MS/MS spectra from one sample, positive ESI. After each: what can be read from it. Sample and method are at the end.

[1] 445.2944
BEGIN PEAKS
67.0550  648 C5H7+,
81.0704  999 C6H9+,
93.0704  705 C7H9+,
95.0859  926 C7H11+,
105.0701  975 C8H9+,
107.0858  818 C8H11+,
109.1014  986 C8H13+,
133.1012  699 C10H13+,
165.0910  793 C10H13O2+,
445.2953  719 C27H41O5+ (precursor)
END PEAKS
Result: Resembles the [M+H]+ spectrum of Bufalin (CC12CCC(O)CC1CCC1C2CCC2(C)C(c3ccc(=O)oc3)CCC12O, m/z 387.2530); the precursor differs by +C3H6O. Formula C27H40O5, [M+H]+. The link is tentative. Energy setting: 27.5.

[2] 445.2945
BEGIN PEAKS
69.0707  139 C5H9+,
123.1169  88 C9H15+,
165.0547  518 C9H9O3+,
177.0546  93 C10H9O3+,
219.1016  344 C13H15O3+,
221.1172  388 C13H17O3+,
237.1120  999 C13H17O4+,
287.1640  412 C18H23O3+,
305.1747  103 C18H25O4+,
359.2216  267 C22H31O4+ loss of C5H10O
END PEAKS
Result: The ion is C27H41O5+. (p = 0.99). Energy setting: 27.5.

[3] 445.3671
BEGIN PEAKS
55.0551  80 C4H7+,
57.0707  57 C4H9+,
69.0707  165 C5H9+,
83.0861  100 C6H11+,
137.0959  93 C9H13O+,
149.0964  72 C10H13O+,
165.0910  999 C10H13O2+,
177.0909  60 C11H13O2+,
191.1065  71 C12H15O2+,
205.1217  81
END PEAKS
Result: The ion is C29H49O3+. Likely class: Prenol lipids. (p = 1.00). Energy setting: 27.5.

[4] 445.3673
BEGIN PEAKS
67.0550  27,
69.0707  26,
81.0705  33,
95.0860  27,
109.1016  44 C8H13+,
119.0857  24,
137.0960  88 C9H13O+,
165.0910  999 C10H13O2+,
166.0947  14,
205.1224  17
END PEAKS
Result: The ion is C29H49O3+. (p = 0.99). Energy setting: 27.5.

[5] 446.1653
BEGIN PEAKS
69.0342  23,
70.0658  61,
72.0817  23,
84.0813  23,
85.0290  46 C4H5O2+,
86.0971  58,
103.0546  343 C8H7+,
127.0389  27,
131.0491  999 C9H7O+,
163.0753  533 C10H11O2+
END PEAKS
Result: The ion is C19H28NO11+. (p = 1.00). Energy setting: 27.5.

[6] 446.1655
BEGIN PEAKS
70.0658  12,
85.0290  10,
86.0968  15,
103.0546  422 C8H7+,
104.0579  18,
120.0810  11,
131.0492  999 C9H7O+,
132.0526  33,
163.0753  324 C10H11O2+,
164.0792  13
END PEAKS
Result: Ion C19H28NO11+, likely [M+NH4]+ of C19H24O11; structure open. (p = 0.99). Energy setting: 27.5.
Ranked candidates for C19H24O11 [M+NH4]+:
COc1cc(C=CCO)ccc1OC1OC(COC(=O)CC(=O)O)C(O)C(O)C1O (in silico): 0.16
COc1cc(C=CCOC2OC(COC(=O)CC(=O)O)C(O)C(O)C2O)ccc1O (in silico): 0.03
none of these: 0.81

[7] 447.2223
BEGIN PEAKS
61.0292  651 C2H5O2+,
69.0342  358 C4H5O+,
81.0705  986 C6H9+,
85.0290  699 C4H5O2+,
91.0394  359 C3H7O3+,
97.0289  475 C5H5O2+,
105.0702  412 C8H9+,
147.1167  999 C11H15+,
165.1275  560 C11H17O+,
285.1695  622 C15H25O5+
END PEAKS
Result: The ion is C21H35O10+. (p = 0.99). Energy setting: 27.5.

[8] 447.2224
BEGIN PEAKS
61.0292  590 C2H5O2+,
69.0343  376 C4H5O+,
81.0705  996 C6H9+,
85.0289  582 C4H5O2+,
97.0288  487 C5H5O2+,
105.0702  489 C8H9+,
119.0857  357 C9H11+,
147.1167  999 C11H15+,
165.1275  619 C11H17O+,
285.1694  641 C15H25O5+
END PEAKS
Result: The ion is C21H35O10+. (p = 0.99). Energy setting: 27.5.

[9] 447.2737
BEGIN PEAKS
55.0550  291 C4H7+,
69.0706  821 C5H9+,
93.0703  385 C7H9+,
98.9847  358,
107.0859  303 C8H11+,
121.1014  311 C9H13+,
135.1168  999 C10H15+,
136.9998  354,
155.0101  356,
311.2576  295
END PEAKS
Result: The ion is C26H39O6+. (p = 0.98). Energy setting: 27.5.
Ranked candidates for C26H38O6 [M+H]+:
CC(C)=CCC1(C)C(=O)C(C(=O)C(C)C)=C(O)C2(CC3C(CCC3(C)O)C(C)(O)C2)C1=O: 0.21
CC(C)=CCC1(C)C(=O)C(C(=O)C(C)C)=C(O)C(C2CC3(C(C)(C)O)CCC2(C)O3)=C1O: 0.06
none of these: 0.73

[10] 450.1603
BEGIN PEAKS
69.0343  23,
70.0658  51,
81.0340  27,
84.0449  22,
85.0289  51 C4H5O2+,
97.0287  22,
109.0287  23,
123.0441  50 C7H7O2+,
127.0391  32,
167.0702  999 C9H11O3+
END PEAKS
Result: The ion is C18H28NO12+. (p = 0.98). Energy setting: 27.5.

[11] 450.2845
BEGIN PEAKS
67.0550  374 C5H7+,
69.9971  281,
81.0705  378 C6H9+,
95.0861  329 C7H11+,
109.1014  268 C8H13+,
147.0439  999 C9H7O2+,
149.0235  630 C8H5O3+,
193.0495  742 C10H9O4+,
251.2003  368 C16H27O2+,
284.2955  357
END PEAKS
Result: Ion C25H40NO6+, likely [M+NH4]+ of C25H36O6; structure open. (p = 0.93). Energy setting: 27.5.

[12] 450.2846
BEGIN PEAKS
67.0549  326 C5H7+,
79.0547  106 C6H7+,
81.0704  359 C6H9+,
91.0548  102 C7H7+,
93.0702  127 C7H9+,
95.0859  260 C7H11+,
107.0857  92 C8H11+,
109.1014  153 C8H13+,
261.2211  164 C18H29O+,
450.2844  999 C25H40NO6+ (precursor)
END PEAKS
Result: The ion is C25H40NO6+. (p = 1.00). Energy setting: 27.5.

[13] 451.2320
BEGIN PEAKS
67.0550  331 C5H7+,
79.0549  389 C6H7+,
81.0705  999 C6H9+,
91.0547  338 C7H7+,
93.0704  238 C7H9+,
105.0703  319 C8H9+,
109.0651  430 C7H9O+,
119.0856  263 C9H11+,
147.1169  275 C11H15+,
275.2004  564 C18H27O2+
END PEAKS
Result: The ion is C24H35O8+. (p = 0.97). Energy setting: 27.5.

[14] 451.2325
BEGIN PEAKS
67.0550  708 C5H7+,
79.0548  550 C6H7+,
81.0705  999 C6H9+,
91.0547  685 C7H7+,
93.0704  536 C7H9+,
105.0702  649 C8H9+,
119.0856  498 C9H11+,
147.1168  670 C11H15+,
275.2005  603 C18H27O2+,
433.2220  424 C24H33O7+ loss of H2O
END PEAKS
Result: The ion is C24H35O8+. (p = 0.97). Energy setting: 27.5.

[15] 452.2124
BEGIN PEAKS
71.0498  205 C4H7O+,
85.0289  160 C4H5O2+,
85.0653  325 C5H9O+,
105.0701  120 C8H9+,
107.0857  128 C8H11+,
109.1014  193 C8H13+,
133.1011  362 C10H13+,
151.1117  354 C10H15O+,
169.1223  303 C10H17O2+,
187.1327  999 C10H19O3+
END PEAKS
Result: Ion C19H34NO11+, likely [M+NH4]+ of C19H30O11; structure open. (p = 0.95). Energy setting: 27.5.

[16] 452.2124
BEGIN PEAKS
71.0498  205 C4H7O+,
85.0289  160 C4H5O2+,
85.0653  325 C5H9O+,
105.0701  120 C8H9+,
107.0857  128 C8H11+,
109.1014  193 C8H13+,
133.1011  362 C10H13+,
151.1117  354 C10H15O+,
169.1223  303 C10H17O2+,
187.1327  999 C10H19O3+
END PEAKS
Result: Ion C19H34NO11+, likely [M+NH4]+ of C19H30O11; structure open. (p = 0.95). Energy setting: 27.5.

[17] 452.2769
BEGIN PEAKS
55.0552  104 C4H7+,
62.0608  336 C2H8NO+,
67.0548  91 C5H7+,
69.0707  188 C5H9+,
81.0706  148 C6H9+,
83.0859  118 C6H11+,
95.0860  96 C7H11+,
98.9847  89 H4O4P+,
280.2631  152 C18H34NO+,
311.2577  999
END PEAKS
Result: Lipid: LPE 16:1 (C21H42NO7P, [M+H]+). Energy setting: 27.5.

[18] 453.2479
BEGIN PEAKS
67.0550  292 C5H7+,
79.0548  356 C6H7+,
81.0704  389 C6H9+,
85.1017  403 C6H13+,
93.0704  282 C7H9+,
113.0962  301 C7H13O+,
391.2476  559 C23H35O5+ loss of CH2O3,
407.2425  402 C23H35O6+ loss of CH2O2,
425.2538  384 C23H37O7+ loss of CO,
435.2379  999 C24H35O7+ loss of H2O
END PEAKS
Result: The ion is C24H37O8+. (p = 0.99). Energy setting: 27.5.

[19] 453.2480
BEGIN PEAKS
55.0187  460 C3H3O+,
55.0550  304 C4H7+,
67.0550  351 C5H7+,
81.0705  419 C6H9+,
91.0547  282 C7H7+,
93.0703  272 C7H9+,
95.0859  298 C7H11+,
111.0807  458 C7H11O+,
165.1274  399 C11H17O+,
277.2160  999 C18H29O2+
END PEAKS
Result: The ion is C24H37O8+. (p = 0.92). Energy setting: 27.5.

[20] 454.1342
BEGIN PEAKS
70.0658  46 C4H8N+,
72.0813  21,
84.0813  25,
91.0547  78 C7H7+,
119.0493  193 C8H7O+,
147.0439  999 C9H7O2+,
148.0473  21,
206.0816  41 C11H12NO3+,
231.0653  26,
368.0433  39
END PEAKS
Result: The ion is C20H24NO11+. (p = 0.93). Energy setting: 27.5.

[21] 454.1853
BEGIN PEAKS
70.0658  107 C4H8N+,
137.0596  171 C8H9O2+,
161.0595  72 C10H9O2+,
289.0858  99 C19H13O3+,
291.1005  108,
308.1039  137,
321.1118  113 C20H17O4+,
424.1754  123 C24H26NO6+ loss of CH2O,
436.1753  500 C25H26NO6+ loss of H2O,
454.1858  999 C25H28NO7+ (precursor)
END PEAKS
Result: The ion is C25H28NO7+. (p = 0.94). Energy setting: 27.5.

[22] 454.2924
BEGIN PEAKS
57.0343  78 C3H5O+,
57.0707  295 C4H9+,
67.0550  64 C5H7+,
71.0862  180 C5H11+,
81.0705  88 C6H9+,
83.0860  61 C6H11+,
85.1018  91 C6H13+,
95.0860  110 C7H11+,
282.2790  579 C18H36NO+,
313.2734  999 C19H37O3+
END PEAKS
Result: Fragments are those of a lysophosphatidylethanolamine. Mass fits LPE 16:0, C21H44NO7P, as [M+H]+. The spectrum gives chain length, not branching or attachment site. Energy setting: 27.5.

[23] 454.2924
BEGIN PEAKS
57.0707  206 C4H9+,
62.0608  274 C2H8NO+,
71.0863  125 C5H11+,
81.0704  51 C6H9+,
85.1017  69 C6H13+,
95.0859  65 C7H11+,
155.0106  73 C3H8O5P+,
282.2789  123 C18H36NO+,
313.2733  999,
393.2395  69
END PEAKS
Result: Fragments are those of a lysophosphatidylethanolamine. Mass fits LPE 16:0, C21H44NO7P, as [M+H]+. Energy setting: 27.5.

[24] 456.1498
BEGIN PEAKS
70.0659  59 C4H8N+,
72.0815  14,
81.0341  12,
84.0813  21,
85.0290  18,
86.0970  20,
91.0547  33,
119.0493  114 C8H7O+,
147.0439  999 C9H7O2+,
208.0967  377 C11H14NO3+
END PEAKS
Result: Best ion formula, uncertain: C20H26NO11+. (p = 0.74). Energy setting: 27.5.

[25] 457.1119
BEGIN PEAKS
69.0343  151 C4H5O+,
81.0341  242 C5H5O+,
98.9846  165 H4O4P+,
172.0869  269 C10H10N3+,
216.0766  217 C11H10N3O2+,
243.0875  500,
359.1348  418 C17H19N4O5+ loss of H3PO4,
414.1058  128 C16H21N3O8P+ loss of HNCO,
439.1012  999 C17H20N4O8P+ loss of H2O,
457.1113  368 C17H22N4O9P+ (precursor)
END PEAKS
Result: Level 2: flavin mononucleotide | C17H21N4O9P | [M+H]+ | OC(Cn1c2nc(=O)[nH]c(=O)c-2nc2cc(C)c(C)cc21)C(O)C(O)COP(=O)(O)O. Energy setting: 27.5.

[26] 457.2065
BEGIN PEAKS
69.0342  141 C4H5O+,
81.0341  125 C5H5O+,
85.0290  190 C4H5O2+,
121.1014  125 C9H13+,
127.0391  130 C6H7O3+,
137.0960  202 C9H13O+,
151.1117  205 C10H15O+,
165.1274  339 C11H17O+,
191.1431  130 C13H19O+,
209.1535  999 C13H21O2+
END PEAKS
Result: Ion C22H33O10+, likely [M+H]+ of C22H32O10; structure open. Likely class: Fatty Acyls. (p = 0.93). Energy setting: 27.5.
Ranked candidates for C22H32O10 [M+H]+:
CC1=CC(=O)CC(C)(C)C1C=CC(C)OC1OC(COC(=O)CC(=O)O)C(O)C(O)C1O (in silico): 0.15
none of these: 0.85

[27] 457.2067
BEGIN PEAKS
69.0342  249 C4H5O+,
85.0289  316 C4H5O2+,
95.0859  292 C7H11+,
107.0858  440 C8H11+,
109.1014  211 C8H13+,
121.1013  414 C9H13+,
133.1012  215 C10H13+,
151.1116  964 C10H15O+,
191.1429  999 C13H19O+,
209.1535  881 C13H21O2+
END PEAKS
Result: The ion is C22H33O10+. (p = 0.95). Energy setting: 27.5.

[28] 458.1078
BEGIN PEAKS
137.0233  119 C7H5O3+,
299.0548  390 C16H11O6+,
300.0624  311,
313.0705  383 C17H13O6+,
327.0497  102 C17H11O7+,
329.0653  464 C17H13O7+,
359.0757  218,
422.0868  107 C22H16NO8+ loss of 2 H2O,
440.0972  145 C22H18NO9+ loss of H2O,
458.1079  999 C22H20NO10+ (precursor)
END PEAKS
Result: Ion C22H20NO10+, likely [M+H]+ of C22H19NO10; structure open. Likely class: Flavonoids. (p = 0.98). Energy setting: 27.5.

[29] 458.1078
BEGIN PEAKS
299.0547  689 C16H11O6+,
311.0546  178,
323.0546  154,
329.0655  231 C17H13O7+,
378.0604  187,
404.0764  414 C22H14NO7+ loss of 3 H2O,
405.0597  199,
422.0868  999 C22H16NO8+ loss of 2 H2O,
440.0974  457 C22H18NO9+ loss of H2O,
458.1076  220 C22H20NO10+ (precursor)
END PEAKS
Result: Ion C22H20NO10+, likely [M+H]+ of C22H19NO10; structure open. Likely class: Flavonoids. (p = 0.98). Energy setting: 27.5.

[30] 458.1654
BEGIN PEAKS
69.0342  171 C4H5O+,
70.0659  317,
85.0290  476 C4H5O2+,
86.0970  162,
97.0288  222 C5H5O2+,
134.0599  187 C8H8NO+,
145.0496  162 C6H9O4+,
158.0600  999 C10H8NO+,
176.0706  173 C10H10NO2+,
296.1126  904 C14H18NO6+
END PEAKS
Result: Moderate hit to amygdalin, N#CC(OC1OC(COC2OC(CO)C(O)C(O)C2O)C(O)C(O)C1O)c1ccccc1; C20H27NO11 as [M+H]+. The formula is firmer than the structure. Energy setting: 27.5.

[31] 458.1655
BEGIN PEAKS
69.0342  231 C4H5O+,
70.0658  92,
85.0290  500 C4H5O2+,
97.0288  219 C5H5O2+,
106.0655  115 C7H8N+,
127.0390  137 C6H7O3+,
134.0600  245 C8H8NO+,
145.0496  151 C6H9O4+,
158.0600  323 C10H8NO+,
296.1127  999 C14H18NO6+
END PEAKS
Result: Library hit: amygdalin; C20H27NO11; [M+H]+; N#CC(OC1OC(COC2OC(CO)C(O)C(O)C2O)C(O)C(O)C1O)c1ccccc1. Isomers are not excluded. Energy setting: 27.5.

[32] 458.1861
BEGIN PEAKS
58.9985  11,
70.0658  597 C4H8N+,
82.0598  10,
85.0288  17,
86.0602  21,
114.8935  32,
116.0708  999 C5H10NO2+,
193.1150  11,
277.0008  13,
278.0036  23
END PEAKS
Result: The ion is C17H32NO13+. (p = 0.97). Energy setting: 27.5.

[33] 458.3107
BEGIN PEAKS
67.0550  851 C5H7+,
79.0548  806 C6H7+,
81.0705  916 C6H9+,
91.0547  537 C7H7+,
93.0703  999 C7H9+,
95.0859  732 C7H11+,
97.0289  405 C5H5O2+,
105.0702  467 C8H9+,
107.0859  559 C8H11+,
121.1014  495 C9H13+
END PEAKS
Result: Ion C24H44NO7+, likely [M+NH4]+ of C24H40O7; structure open. (p = 0.99). Energy setting: 27.5.

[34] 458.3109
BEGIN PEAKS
67.0550  989 C5H7+,
79.0548  715 C6H7+,
81.0340  736 C5H5O+,
81.0704  999 C6H9+,
91.0546  564 C7H7+,
93.0702  955 C7H9+,
95.0860  733 C7H11+,
105.0704  477 C8H9+,
107.0858  551 C8H11+,
121.1014  571 C9H13+
END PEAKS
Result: Ion C24H44NO7+, likely [M+NH4]+ of C24H40O7; structure open. (p = 0.99). Energy setting: 27.5.

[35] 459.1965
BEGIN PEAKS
57.0343  139 C3H5O+,
71.0499  746 C4H7O+,
75.0445  56 C3H7O2+,
83.0498  108 C5H7O+,
85.0290  999 C4H5O2+,
111.0442  56 C6H7O2+,
127.0390  51 C6H7O3+,
129.0546  352 C6H9O3+,
147.0651  211 C6H11O4+,
280.1183  56 C14H18NO5+
END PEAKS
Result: Ion C20H31N2O10+, likely [M+NH4]+ of C20H27NO10; structure open. Likely class: Organooxygen compounds. (p = 0.99). Energy setting: 27.5.
Ranked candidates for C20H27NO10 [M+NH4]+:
CC1OC(OC2C(OC(C#N)c3ccccc3)OC(CO)C(O)C2O)C(O)C(O)C1O (in silico): 0.09
Mandelonitrile rutinoside, CC1OC(OCC2OC(OC(C#N)c3ccccc3)C(O)C(O)C2O)C(O)C(O)C1O: 0.08
CC1OC(OCC2OC(Oc3ccc(CC#N)cc3)C(O)C(O)C2O)C(O)C(O)C1O (in silico): 0.04
none of these: 0.79

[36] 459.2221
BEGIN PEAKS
81.0705  116 C6H9+,
85.0290  111 C4H5O2+,
95.0860  138 C7H11+,
105.0702  111 C8H9+,
107.0858  73 C8H11+,
119.0857  454 C9H11+,
133.1012  636 C10H13+,
135.1168  123 C10H15+,
175.1481  999 C13H19+,
193.1584  99 C13H21O+
END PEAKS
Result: The ion is C22H35O10+. (p = 0.99). Energy setting: 27.5.

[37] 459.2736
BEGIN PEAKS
55.0550  728 C4H7+,
67.0550  617 C5H7+,
79.0548  648 C6H7+,
91.0547  559 C7H7+,
97.1016  563 C7H13+,
117.0700  596 C9H9+,
125.0962  458 C8H13O+,
215.1429  999 C15H19O+,
441.2633  582 C27H37O5+ loss of H2O,
459.2735  840 C27H39O6+ (precursor)
END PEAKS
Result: The ion is C27H39O6+. (p = 0.95). Energy setting: 27.5.

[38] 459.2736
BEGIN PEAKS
55.0551  505 C4H7+,
67.0550  422 C5H7+,
79.0549  482 C6H7+,
91.0548  426 C7H7+,
97.1016  495 C7H13+,
117.0701  519 C9H9+,
125.0962  438 C8H13O+,
215.1430  999 C15H19O+,
441.2635  585 C27H37O5+ loss of H2O,
459.2742  746 C27H39O6+ (precursor)
END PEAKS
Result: The ion is C27H39O6+. (p = 0.95). Energy setting: 27.5.

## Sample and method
Organism listed for the study: Passiflora edulis
Mass spectrometer: Q Exactive
Project: Reference metabolome of Passiflora edulis, several tissues, redundant spectra removed
